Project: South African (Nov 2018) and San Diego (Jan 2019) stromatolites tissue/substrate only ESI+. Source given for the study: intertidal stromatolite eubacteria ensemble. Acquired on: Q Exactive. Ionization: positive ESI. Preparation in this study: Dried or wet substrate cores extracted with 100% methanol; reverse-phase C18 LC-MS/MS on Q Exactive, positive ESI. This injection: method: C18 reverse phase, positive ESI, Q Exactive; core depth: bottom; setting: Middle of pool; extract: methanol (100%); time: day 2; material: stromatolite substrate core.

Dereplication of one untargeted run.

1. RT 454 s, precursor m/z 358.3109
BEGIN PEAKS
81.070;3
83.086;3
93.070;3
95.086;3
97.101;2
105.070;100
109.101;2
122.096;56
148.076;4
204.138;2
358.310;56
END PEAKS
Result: C24H40NO+; most likely C24H39NO as [M+H]+. No structure assigned.
Assigned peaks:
  358.310 C24H40NO+ (precursor)
  148.076 C9H10NO+
  122.096 C8H12N+
  105.070 C8H9+

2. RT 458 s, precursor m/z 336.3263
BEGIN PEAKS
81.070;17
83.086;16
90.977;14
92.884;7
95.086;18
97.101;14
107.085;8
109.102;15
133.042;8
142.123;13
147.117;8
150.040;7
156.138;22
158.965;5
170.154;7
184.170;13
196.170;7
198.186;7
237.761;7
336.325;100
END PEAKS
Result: Composition C22H42NO+; not identified further. Class: Fatty Acyls.
Structure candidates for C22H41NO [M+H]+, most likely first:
  N-butyloctadeca-9,12-dienamide, CCCCCC=CCC=CCCCCCCCC(=O)NCCCC (0.14)
  N-pentylheptadeca-9,12-dienamide, CCCCC=CCC=CCCCCCCCC(=O)NCCCCC (0.11)
  other (0.75)
Assigned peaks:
  336.325 C22H42NO+ (precursor)
  198.186 C12H24NO+
  196.170 C12H22NO+
  184.170 C11H22NO+
  170.154 C10H20NO+
  156.138 C9H18NO+
  147.117 C11H15+
  142.123 C8H16NO+
  109.102 C8H13+
  107.085 C8H11+
  97.101 C7H13+
  95.086 C7H11+
  83.086 C6H11+
  81.070 C6H9+

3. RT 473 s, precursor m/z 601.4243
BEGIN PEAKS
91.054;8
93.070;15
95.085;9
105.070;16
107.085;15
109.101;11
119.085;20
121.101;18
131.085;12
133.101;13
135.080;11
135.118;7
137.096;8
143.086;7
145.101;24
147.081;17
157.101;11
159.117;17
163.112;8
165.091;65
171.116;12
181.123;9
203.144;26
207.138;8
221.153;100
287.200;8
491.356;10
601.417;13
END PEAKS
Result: Composition C40H57O4+; not identified further. Class: Prenol lipids.
Assigned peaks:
  287.200 C19H27O2+
  221.153 C14H21O2+
  207.138 C13H19O2+
  203.144 C14H19O+
  181.123 C11H17O2+
  171.116 C13H15+
  165.091 C10H13O2+
  163.112 C11H15O+
  159.117 C12H15+
  157.101 C12H13+
  147.081 C10H11O+
  145.101 C11H13+
  143.086 C11H11+
  137.096 C9H13O+
  135.118 C10H15+
  135.080 C9H11O+
  133.101 C10H13+
  131.085 C10H11+
  121.101 C9H13+
  119.085 C9H11+
  109.101 C8H13+
  107.085 C8H11+
  105.070 C8H9+
  95.085 C7H11+
  93.070 C7H9+
  91.054 C7H7+

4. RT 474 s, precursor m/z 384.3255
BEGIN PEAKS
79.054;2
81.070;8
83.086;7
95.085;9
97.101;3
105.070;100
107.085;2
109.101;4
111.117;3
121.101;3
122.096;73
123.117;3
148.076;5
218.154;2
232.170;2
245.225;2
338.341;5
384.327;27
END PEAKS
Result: C26H42NO+; most likely C26H41NO as [M+H]+. No structure assigned. Class: Fatty Acyls.
Assigned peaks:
  384.327 C26H42NO+ (precursor)
  148.076 C9H10NO+
  122.096 C8H12N+
  105.070 C8H9+
  95.085 C7H11+
  83.086 C6H11+
  81.070 C6H9+

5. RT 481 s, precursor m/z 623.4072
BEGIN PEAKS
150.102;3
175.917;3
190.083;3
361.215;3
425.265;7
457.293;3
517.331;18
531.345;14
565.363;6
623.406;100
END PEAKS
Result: C40H56NaO4+; most likely C40H56O4 as [M+Na]+. No structure assigned. Class: Prenol lipids.
Structure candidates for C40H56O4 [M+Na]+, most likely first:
  violaxanthin, CC(C=CC=C(C)C=CC12OC1(C)CC(O)CC2(C)C)=CC=CC=C(C)C=CC=C(C)C=CC12OC1(C)CC(O)CC2(C)C (0.06)
  capsorubin, CC(C=CC=C(C)C=CC(=O)C1(C)CC(O)CC1(C)C)=CC=CC=C(C)C=CC=C(C)C=CC(=O)C1(C)CC(O)CC1(C)C (0.05)
  9'-cis-neoxanthin, CC(C=C=C1C(C)(C)CC(O)CC1(C)O)=CC=CC(C)=CC=CC=C(C)C=CC=C(C)C=CC12OC1(C)CC(O)CC2(C)C (0.04)
  other (0.85)
Assigned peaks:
  623.406 C40H56NaO4+ (precursor)
  531.345 C33H48NaO4+ loss of C7H8
  425.265 C25H38NaO4+
  361.215 C23H30NaO2+

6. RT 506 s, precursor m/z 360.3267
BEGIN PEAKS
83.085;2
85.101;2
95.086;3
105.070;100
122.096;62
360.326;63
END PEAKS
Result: C24H42NO+; most likely C24H41NO as [M+H]+. No structure assigned. Class: Fatty Acyls.
Structure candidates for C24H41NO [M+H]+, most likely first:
  C16 0 N-Acyl 2-phenylethylamine, CCCCCCCCCCCCCCCC(=O)NCCc1ccccc1 (0.30)
  other (0.70)
Assigned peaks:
  360.326 C24H42NO+ (precursor)
  122.096 C8H12N+
  105.070 C8H9+

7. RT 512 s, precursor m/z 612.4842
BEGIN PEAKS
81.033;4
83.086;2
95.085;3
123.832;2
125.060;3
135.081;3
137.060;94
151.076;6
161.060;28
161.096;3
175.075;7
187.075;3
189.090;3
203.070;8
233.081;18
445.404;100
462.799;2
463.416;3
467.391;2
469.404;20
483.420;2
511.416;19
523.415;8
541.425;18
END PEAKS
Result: C35H66NO7+; most likely C35H62O7 as [M+NH4]+. No structure assigned.
Assigned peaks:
  541.425 C35H57O4+ loss of H9NO3
  523.415 C35H55O3+ loss of H11NO4
  511.416 C34H55O3+
  469.404 C32H53O2+
  445.404 C30H53O2+
  233.081 C13H13O4+
  203.070 C12H11O3+
  175.075 C11H11O2+
  161.060 C10H9O2+
  151.076 C9H11O2+
  137.060 C8H9O2+

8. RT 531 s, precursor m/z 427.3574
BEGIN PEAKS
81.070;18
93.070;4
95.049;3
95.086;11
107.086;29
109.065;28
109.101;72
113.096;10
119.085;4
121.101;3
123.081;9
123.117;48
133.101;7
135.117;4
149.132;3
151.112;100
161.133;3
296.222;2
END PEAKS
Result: Composition C29H47O2+; not identified further. Class: Prenol lipids.
Assigned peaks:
  151.112 C10H15O+
  135.117 C10H15+
  133.101 C10H13+
  123.117 C9H15+
  123.081 C8H11O+
  113.096 C7H13O+
  109.101 C8H13+
  109.065 C7H9O+
  107.086 C8H11+
  95.086 C7H11+
  93.070 C7H9+
  81.070 C6H9+

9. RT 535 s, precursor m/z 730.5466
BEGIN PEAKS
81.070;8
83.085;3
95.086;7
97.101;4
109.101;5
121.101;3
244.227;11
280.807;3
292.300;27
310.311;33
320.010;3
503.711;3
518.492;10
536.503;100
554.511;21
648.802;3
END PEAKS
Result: C40H76NO10+; most likely C40H75NO10 as [M+H]+. No structure assigned. Class: Sphingolipids.
Structure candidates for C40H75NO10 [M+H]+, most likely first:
  CCCCCCC=CCCCCCCCCCC(O)C(COC1OC(C(=O)O)C(O)C(O)C1O)NC(=O)C(O)CCCCCCCCCCCC (0.45)
  other (0.55)
Assigned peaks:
  536.503 C34H66NO3+
  518.492 C34H64NO2+
  310.311 C20H40NO+
  292.300 C20H38N+
  244.227 C14H30NO2+
  109.101 C8H13+
  95.086 C7H11+
  81.070 C6H9+

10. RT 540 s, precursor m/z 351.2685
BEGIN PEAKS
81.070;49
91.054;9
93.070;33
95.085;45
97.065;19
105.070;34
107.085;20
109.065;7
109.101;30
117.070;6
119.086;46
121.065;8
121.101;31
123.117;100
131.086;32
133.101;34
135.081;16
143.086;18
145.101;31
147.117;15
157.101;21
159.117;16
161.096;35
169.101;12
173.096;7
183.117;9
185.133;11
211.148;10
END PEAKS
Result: Composition C25H35O+; not identified further. Class: Prenol lipids.
Assigned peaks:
  211.148 C16H19+
  185.133 C14H17+
  183.117 C14H15+
  173.096 C12H13O+
  169.101 C13H13+
  161.096 C11H13O+
  159.117 C12H15+
  157.101 C12H13+
  147.117 C11H15+
  145.101 C11H13+
  143.086 C11H11+
  135.081 C9H11O+
  133.101 C10H13+
  131.086 C10H11+
  123.117 C9H15+
  121.101 C9H13+
  121.065 C8H9O+
  119.086 C9H11+
  117.070 C9H9+
  109.101 C8H13+
  109.065 C7H9O+
  107.085 C8H11+
  105.070 C8H9+
  97.065 C6H9O+
  95.085 C7H11+
  93.070 C7H9+
  91.054 C7H7+
  81.070 C6H9+

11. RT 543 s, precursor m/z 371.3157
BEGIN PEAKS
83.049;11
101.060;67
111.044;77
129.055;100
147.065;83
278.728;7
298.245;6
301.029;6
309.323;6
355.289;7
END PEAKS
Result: Tentative: Di(2-ethylhexyl) adipate (C22H42O4, [M+H]+), CCCCC(CC)COC(=O)CCCCC(=O)OCC(CC)CCCC, or a close isomer. Compound class: Fatty Acyls.
Assigned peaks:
  147.065 C6H11O4+
  129.055 C6H9O3+
  111.044 C6H7O2+
  101.060 C5H9O2+
  83.049 C5H7O+

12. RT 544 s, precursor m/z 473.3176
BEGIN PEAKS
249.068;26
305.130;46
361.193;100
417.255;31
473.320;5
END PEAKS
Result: C29H46O3P+; most likely C29H45O3P as [M+H]+. No structure assigned. Class: Benzene and substituted derivatives.
Structure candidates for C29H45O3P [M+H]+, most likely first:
  CC(C)(C)c1ccc(OP(C)(=O)Oc2ccc(C(C)(C)C)cc2C(C)(C)C)c(C(C)(C)C)c1 (0.25)
  bis(2,4-ditert-butylphenyl) methyl phosphite, COP(Oc1ccc(C(C)(C)C)cc1C(C)(C)C)Oc1ccc(C(C)(C)C)cc1C(C)(C)C (0.14)
  Cc1cc(C(C)(C)C)c(OP(O)Oc2ccc(C(C)(C)C)cc2C(C)(C)C)c(C(C)(C)C)c1 (0.11)
  other (0.50)
Assigned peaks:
  473.320 C29H46O3P+ (precursor)
  417.255 C25H38O3P+ loss of C4H8
  361.193 C21H30O3P+
  305.130 C17H22O3P+
  249.068 C13H14O3P+
